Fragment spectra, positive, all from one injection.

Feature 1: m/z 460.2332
s (30-100%): m/z 119.0857 [C9H11+] / 443.2043 [C24H28N4NaO3+ loss of NH3]
w (0-10%): m/z 129.0552 / 133.0623 [C7H10NaO+] / 135.0781 [C7H12NaO+] / 175.0590 / 234.0181 / 337.1341
Level 4: C24H31N5O3 | [M+Na]+. Eluted at 21.4 min.

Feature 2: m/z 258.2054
s (30-100%): m/z 132.1024 [C6H14NO2+ loss of C8H14O]
m (10-30%): m/z 86.0974 [C5H12N+ loss of C9H16O3] / 212.1971 / 240.1965 [C14H26NO2+ loss of H2O]
w (0-10%): m/z 57.0719 / 181.1242 / 212.2081
C14H28NO3+; most likely C14H27NO3 as [M+H]+. No structure assigned. Confidence 0.96. Eluted at 18.8 min.
Candidates for C14H27NO3 [M+H]+, with the chance of each: Leu-C8:0, CCCCCCCC(=O)NC(CC(C)C)C(=O)O (0.14); 3-methyl-2-(octanoylamino)pentanoic acid, CCCCCCCC(=O)NC(C(=O)O)C(C)CC (in silico) (0.06); none of these (0.80)

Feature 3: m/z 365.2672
s (30-100%): m/z 273.2194 [C19H29O+ loss of C3H8O3] / 301.2149 [C20H29O2+ loss of C2H8O2] / 319.2249 [C20H31O3+ loss of C2H6O]
m (10-30%): m/z 255.2072
w (0-10%): m/z 193.1166 / 203.1028
C22H37O4+; most likely C22H36O4 as [M+H]+. No structure assigned. Confidence 0.96. Eluted at 21.8 min.

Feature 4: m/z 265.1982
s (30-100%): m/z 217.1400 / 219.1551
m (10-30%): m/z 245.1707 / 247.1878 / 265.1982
No confident match or formula. Eluted at 20.5 min.

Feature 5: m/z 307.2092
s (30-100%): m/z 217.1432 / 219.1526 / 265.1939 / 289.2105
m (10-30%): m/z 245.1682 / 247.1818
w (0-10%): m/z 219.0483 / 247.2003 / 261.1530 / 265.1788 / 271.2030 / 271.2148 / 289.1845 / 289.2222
Not annotated. Eluted at 18.2 min.

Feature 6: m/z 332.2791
s (30-100%): m/z 279.2309 [C18H31O2+ loss of 2 H2O + NH3]
m (10-30%): m/z 297.2421 [C18H33O3+ loss of H2O + NH3]
w (0-10%): m/z 243.2071 / 261.2223 [C18H29O+ loss of H9NO3] / 315.2542 [C18H35O4+ loss of NH3]
C18H38NO4+; most likely C18H34O4 as [M+NH4]+. No structure assigned. Confidence 0.97. Eluted at 19.1 min.

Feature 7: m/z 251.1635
s (30-100%): m/z 120.0564 / 251.1619 [C15H23O3+ precursor]
m (10-30%): m/z 139.0389 [C7H7O3+ loss of C8H16] / 152.0454 / 163.0742 [C10H11O2+ loss of C5H12O] / 178.0976 / 217.1384 / 219.1545
w (0-10%): m/z 121.0273 [C7H5O2+ loss of C8H18O] / 149.0221 / 162.1028 / 177.0545 / 177.0880 / 233.1342
C15H23O3+; most likely C15H22O3 as [M+H]+. No structure assigned. Confidence 0.94. Eluted at 21.7 min.
Candidates for C15H22O3 [M+H]+, with the chance of each: 2-Ethylhexyl salicylate, CCCCC(CC)COC(=O)c1ccccc1O (0.34); Octylparaben, CCCCCCCCOC(=O)c1ccc(O)cc1 (0.16); tert-butyl 4-tert-butylbenzenecarboperoxoate, CC(C)(C)OOC(=O)c1ccc(C(C)(C)C)cc1 (0.08); 3,5-Di-Tert-Butyl-4-Hydroxybenzoic Acid, CC(C)(C)c1cc(C(=O)O)cc(C(C)(C)C)c1O (0.06); butyl 4-tert-butylbenzenecarboperoxoate, CCCCOOC(=O)c1ccc(C(C)(C)C)cc1 (0.04); none of these (0.32)

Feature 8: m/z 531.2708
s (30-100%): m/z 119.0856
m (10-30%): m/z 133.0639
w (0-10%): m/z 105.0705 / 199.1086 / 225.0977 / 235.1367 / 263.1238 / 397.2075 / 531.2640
Unassigned. Eluted at 20.0 min.

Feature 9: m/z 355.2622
s (30-100%): m/z 355.2622 [C24H35O2+ precursor]
m (10-30%): m/z 337.2531 [C24H33O+ loss of H2O]
w (0-10%): m/z 175.0259 / 199.1498 [C15H19+ loss of C9H16O2] / 213.1677 / 237.1593 / 237.1711 / 266.9958 / 268.9880 / 281.0499 / 319.2368 / 319.2475 / 337.1949 / 338.2285
The ion is C24H35O2+. Confidence 0.95. Eluted at 18.8 min.

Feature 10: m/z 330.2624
s (30-100%): m/z 277.2155 [C18H29O2+ loss of 2 H2O + NH3] / 295.2261 [C18H31O3+ loss of H2O + NH3]
m (10-30%): m/z 139.1134
w (0-10%): m/z 97.1017 / 171.1089 / 241.1993 / 249.2227 [C17H29O+ loss of CH7NO3] / 259.2030 / 313.2473
C18H36NO4+; most likely C18H32O4 as [M+NH4]+. No structure assigned. Confidence 0.95. Eluted at 20.4 min.

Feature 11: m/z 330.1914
s (30-100%): m/z 123.1164 [C9H15+] / 138.1273 [C9H16N+ loss of C7H12O6] / 270.1707 [C14H24NO4+ loss of C2H4O2] / 330.1944 [C16H28NO6+ precursor]
m (10-30%): m/z 81.0700 [C6H9+] / 115.0404 / 121.1061 / 133.0512 / 198.1445 / 255.1610 [C14H23O4+ loss of C2H5NO2] / 277.2122 / 295.2243 / 312.2817 / 318.3303
C16H28NO6+; most likely C16H27NO6 as [M+H]+. No structure assigned. Confidence 0.95. Eluted at 18.9 min.

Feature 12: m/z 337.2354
s (30-100%): m/z 261.1840 [C17H25O2+ loss of C3H8O2] / 287.2015 [C19H27O2+ loss of CH6O2] / 301.2093 / 305.2088 [C19H29O3+ loss of CH4O] / 319.2278 [C20H31O3+ loss of H2O] / 337.2351 [C20H33O4+ precursor]
m (10-30%): m/z 131.0843 [C10H11+] / 145.1024 [C11H13+ loss of C9H20O4] / 177.0908 [C11H13O2+ loss of C9H20O2] / 245.1959 / 249.1853 [C16H25O2+ loss of C4H8O2] / 251.1756 / 269.1903 [C19H25O+ loss of CH8O3] / 301.2239
The ion is C20H33O4+. Confidence 0.98. Eluted at 21.3 min.

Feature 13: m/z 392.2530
s (30-100%): m/z 308.1963 [C16H26N3O3+ loss of C5H8O] / 374.2465 [C21H32N3O3+ loss of H2O] / 392.2556 [C21H34N3O4+ precursor]
w (0-10%): m/z 207.1154 [C16H15+ loss of C5H19N3O4] / 351.1901
C21H34N3O4+; most likely C21H33N3O4 as [M+H]+. No structure assigned. Confidence 0.99. Eluted at 20.4 min.
Candidates for C21H33N3O4 [M+H]+, with the chance of each: CC(C)(C)C(=O)Nc1cc(NC(=O)C(C)(C)C)c(O)c(NC(=O)C(C)(C)C)c1 (in silico) (0.04); CC(C)CC(=O)Nc1cc(NC(=O)CC(C)C)c(O)c(NC(=O)CC(C)C)c1 (in silico) (0.04); CCCCC(=O)Nc1cc(NC(=O)CCCC)c(O)c(NC(=O)CCCC)c1 (in silico) (0.03); none of these (0.89)

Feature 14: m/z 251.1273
s (30-100%): m/z 139.0379 [C7H7O3+ loss of C7H12O] / 149.0232 [C8H5O3+ loss of C6H14O] / 177.0542 [C10H9O3+ loss of C4H10O]
m (10-30%): m/z 217.1379 / 219.1713 / 233.1934 / 251.1290 [C14H19O4+ precursor]
w (0-10%): m/z 99.0785 / 121.0282 [C7H5O2+ loss of C7H14O2] / 135.1195 / 191.1900 / 205.0820 / 233.1017 / 233.1312
C14H19O4+; most likely C14H18O4 as [M+H]+. No structure assigned. Confidence 0.92. Eluted at 20.7 min.

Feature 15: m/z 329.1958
s (30-100%): m/z 113.0594 [C6H9O2+] / 141.0899 [C8H13O2+ loss of C9H16O4]
m (10-30%): m/z 55.0243 / 85.0626 / 98.9823 / 174.9861 / 229.2167 [C14H29O2+ loss of C3O4] / 253.0031 / 271.2569 / 271.2697
w (0-10%): m/z 69.0739 / 123.1150 / 141.8359 / 311.1481
The ion is C17H29O6+. This ion alone may not settle the call. Confidence 0.96. Eluted at 21.0 min.

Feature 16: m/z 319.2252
s (30-100%): m/z 255.2118 [C19H27+ loss of CH2O2 + H2O] / 273.2206 [C19H29O+ loss of CH2O2] / 301.2142 [C20H29O2+ loss of H2O] / 319.2247 [C20H31O3+ precursor]
w (0-10%): m/z 151.1100 / 193.1243 / 245.2271 [C18H29+ loss of C2H2O3] / 263.1570
The ion is C20H31O3+. Class: Prenol lipids. Confidence 1.00. Eluted at 21.8 min.

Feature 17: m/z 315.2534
s (30-100%): m/z 279.2300 [C18H31O2+ loss of 2 H2O]
m (10-30%): m/z 261.2218 [C18H29O+ loss of 3 H2O] / 297.2419 [C18H33O3+ loss of H2O]
w (0-10%): m/z 95.0864 [C7H11+] / 107.0932 / 123.1175 [C9H15+ loss of C9H20O4] / 135.1144 / 149.1286 / 171.1045 / 183.1375 [C11H19O2+ loss of C7H16O2] / 185.1195 / 195.1488 / 209.1499 / 243.2070
The ion is C18H35O4+. Confidence 1.00. Eluted at 19.4 min.

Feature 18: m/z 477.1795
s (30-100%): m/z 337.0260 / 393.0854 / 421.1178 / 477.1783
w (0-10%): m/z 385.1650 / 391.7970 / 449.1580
Unassigned. Eluted at 20.9 min.

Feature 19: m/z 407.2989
s (30-100%): m/z 57.0358 / 99.0803 [C6H11O+] / 157.1230 [C9H17O2+]
m (10-30%): m/z 59.0533 / 97.0640 [C6H9O+] / 117.0915 [C6H13O2+] / 157.1116 / 215.1655 [C12H23O3+ loss of C9H20O4] / 273.0971 / 319.2336 / 371.1769
w (0-10%): m/z 81.0736 / 115.0747 [C6H11O2+] / 233.1752 [C12H25O4+ loss of C9H18O3]
C21H43O7+; most likely C21H42O7 as [M+H]+. No structure assigned. Confidence 0.91. Eluted at 18.6 min.
Candidates, with the chance of each: C=CCOCC(C)OCC(C)OCC(C)OCC(C)OCC(C)OCC(C)O as [M+H]+ (0.45); PPG (7), CC(O)COC(C)COC(C)COC(C)COC(C)COC(C)COC(C)CO as [M+H-H2O]+ (0.15); C=CCOC(C)COC(C)COC(C)COC(C)COC(C)COC(C)CO as [M+H]+ (in silico) (0.04); none of these (0.36)

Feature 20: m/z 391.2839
s (30-100%): m/z 309.2581 [C23H33+ loss of CH6O4] / 337.2546 [C24H33O+ loss of 3 H2O] / 355.2633 [C24H35O2+ loss of 2 H2O] / 373.2719 [C24H37O3+ loss of H2O]
w (0-10%): m/z 145.1008 [C11H13+] / 215.1753 / 245.1537 [C16H21O2+ loss of C8H18O2] / 319.2386 / 327.2667 [C23H35O+ loss of CH2O2 + H2O] / 391.2806 [C24H39O4+ precursor]
[M+H]+, C24H38O4, CC(CCC(=O)O)C1CCC2C3CCC4CC(O)CCC4(C)C3CC(=O)C12C, 12-Ketolithocholic acid [level 2]. Eluted at 19.0 min.

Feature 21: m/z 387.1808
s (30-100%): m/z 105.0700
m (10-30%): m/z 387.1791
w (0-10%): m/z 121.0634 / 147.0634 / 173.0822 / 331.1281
Not annotated. Eluted at 19.4 min.

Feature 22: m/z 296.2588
s (30-100%): m/z 279.2320 [C18H31O2+ loss of NH3] / 296.2575 [C18H34NO2+ precursor]
m (10-30%): m/z 141.1272 [C9H17O+ loss of C9H17NO] / 233.2217 / 243.2049 / 261.2180 / 278.2146
w (0-10%): m/z 135.1171 [C10H15+ loss of C8H19NO2] / 137.1342 / 149.1357 / 153.1308 / 183.1354 / 243.2300 [C15H31O2+ loss of C3H3N] / 278.2542
The ion is C18H34NO2+. Confidence 0.96. Eluted at 21.0 min.

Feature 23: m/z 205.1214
s (30-100%): m/z 105.0340 [C7H5O+ loss of C6H12O] / 187.1116 [C13H15O+ loss of H2O]
w (0-10%): m/z 143.0863 / 149.0242 / 159.1150 / 169.1032 / 176.0951
C13H17O2+; most likely C13H16O2 as [M+H]+. No structure assigned. Confidence 0.98. Eluted at 18.6 min.
Candidates for C13H16O2 [M+H]+, with the chance of each: (1-hydroxycyclohexyl)-phenylmethanone, O=C(c1ccccc1)C1(O)CCCCC1 (0.32); (2-hydroxycyclohexyl)-phenylmethanone, O=C(c1ccccc1)C1CCCCC1O (0.03); none of these (0.65)

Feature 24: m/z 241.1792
s (30-100%): m/z 241.1779 [C14H25O3+ precursor]
m (10-30%): m/z 195.1756 [C13H23O+ loss of CH2O2] / 223.1708 [C14H23O2+ loss of H2O]
w (0-10%): m/z 127.1070 / 135.1181 [C10H15+ loss of C4H10O3] / 153.0908 [C9H13O2+ loss of C5H12O] / 153.1255 / 177.1623 [C13H21+ loss of CH2O2 + H2O] / 181.1163 / 183.0511 / 199.0726 / 199.9712 / 223.0520 / 223.1375
The ion is C14H25O3+. Confidence 0.98. Eluted at 18.1 min.

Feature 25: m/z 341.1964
s (30-100%): m/z 267.1220 [C14H19O5+ loss of C4H10O]
m (10-30%): m/z 149.0601 [C9H9O2+ loss of C9H20O4] / 285.1338 [C14H21O6+ loss of C4H8] / 323.1829 [C18H27O5+ loss of H2O]
w (0-10%): m/z 107.0492 / 163.1092 / 305.2063
The ion is C18H29O6+. Class: Benzene and substituted derivatives. Confidence 1.00. Eluted at 18.9 min.

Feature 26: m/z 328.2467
s (30-100%): m/z 275.1987 [C18H27O2+ loss of 2 H2O + NH3] / 293.2128 [C18H29O3+ loss of H2O + NH3]
m (10-30%): m/z 137.0963 [C9H13O+ loss of C9H21NO3] / 171.1018 [C9H15O3+ loss of C9H19NO] / 239.1738 / 257.1860 / 281.9989 / 311.2145
w (0-10%): m/z 109.0987 / 149.1016 / 185.1175 [C10H17O3+ loss of C8H17NO] / 223.1318 / 254.0000 / 255.0265
The ion is C18H34NO4+. Confidence 0.94. Eluted at 19.6 min.

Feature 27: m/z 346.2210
s (30-100%): m/z 113.0593 [C6H9O2+] / 141.0930
m (10-30%): m/z 329.1847 / 346.2225 [C17H32NO6+ precursor]
w (0-10%): m/z 69.0723 / 131.0786 / 199.1321 [C11H19O3+ loss of C6H13NO3] / 300.1948 / 329.2193
C17H32NO6+; most likely C17H28O6 as [M+NH4]+. No structure assigned. Confidence 0.96. Eluted at 21.0 min.

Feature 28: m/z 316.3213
s (30-100%): m/z 316.3192 [C19H42NO2+ precursor]
w (0-10%): m/z 88.0768 / 106.0867 / 298.3106 [C19H40NO+ loss of H2O]
The ion is C19H42NO2+. Confidence 1.00. Eluted at 18.9 min.

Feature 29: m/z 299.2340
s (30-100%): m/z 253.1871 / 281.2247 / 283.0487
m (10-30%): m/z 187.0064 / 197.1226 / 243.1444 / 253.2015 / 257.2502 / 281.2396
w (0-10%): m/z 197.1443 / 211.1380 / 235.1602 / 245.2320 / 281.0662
Not annotated. Eluted at 18.5 min.

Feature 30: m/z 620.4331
s (30-100%): m/z 133.0885 / 177.1121 [C8H17O4+] / 277.2146 [C18H29O2+] / 321.2444 [C20H33O3+] / 491.2782 / 603.4064 [C32H59O10+ loss of NH3]
m (10-30%): m/z 165.0898 [C10H13O2+] / 209.1172 [C12H17O3+] / 233.1970 / 265.1645 [C12H25O6+] / 491.3049
w (0-10%): m/z 89.0580 / 191.1073 [C12H15O2+] / 275.2047
The ion is C32H62NO10+. Confidence 1.00. Eluted at 21.6 min.

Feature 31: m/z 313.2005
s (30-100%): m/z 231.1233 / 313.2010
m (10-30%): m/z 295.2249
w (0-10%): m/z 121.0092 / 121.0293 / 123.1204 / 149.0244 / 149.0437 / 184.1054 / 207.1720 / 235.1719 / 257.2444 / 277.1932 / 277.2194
Unknown. Eluted at 21.5 min.

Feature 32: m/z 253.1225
s (30-100%): m/z 253.1214 [C17H17O2+ precursor]
m (10-30%): m/z 175.0727 / 235.1116 [C17H15O+ loss of H2O]
w (0-10%): m/z 105.0347 [C7H5O+ loss of C10H12O] / 129.0703 [C10H9+ loss of C7H8O2] / 131.0845 [C10H11+ loss of C7H6O2] / 133.0617 / 133.0737 / 147.0807 [C10H11O+ loss of C7H6O] / 151.1116 / 157.0626 / 197.1133 / 207.1185 [C16H15+ loss of CH2O2]
C17H17O2+; most likely C17H16O2 as [M+H]+. No structure assigned. Confidence 0.94. Eluted at 20.5 min.

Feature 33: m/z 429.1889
s (30-100%): m/z 133.0638 [C9H9O+]
m (10-30%): m/z 279.1199 / 429.1938 [C24H29O7+ precursor]
w (0-10%): m/z 129.0571 / 341.0160 / 383.2443 / 411.1794 [C24H27O6+ loss of H2O] / 411.2346
The ion is C24H29O7+. This ion alone may not settle the call. Confidence 0.91. Eluted at 18.4 min.

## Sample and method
Acquired on: TripleTOF 5600
Sample: method: TripleTOF 5600+ positive, Phenyl-Hexyl nanoLC; run type: pooled QC
Study: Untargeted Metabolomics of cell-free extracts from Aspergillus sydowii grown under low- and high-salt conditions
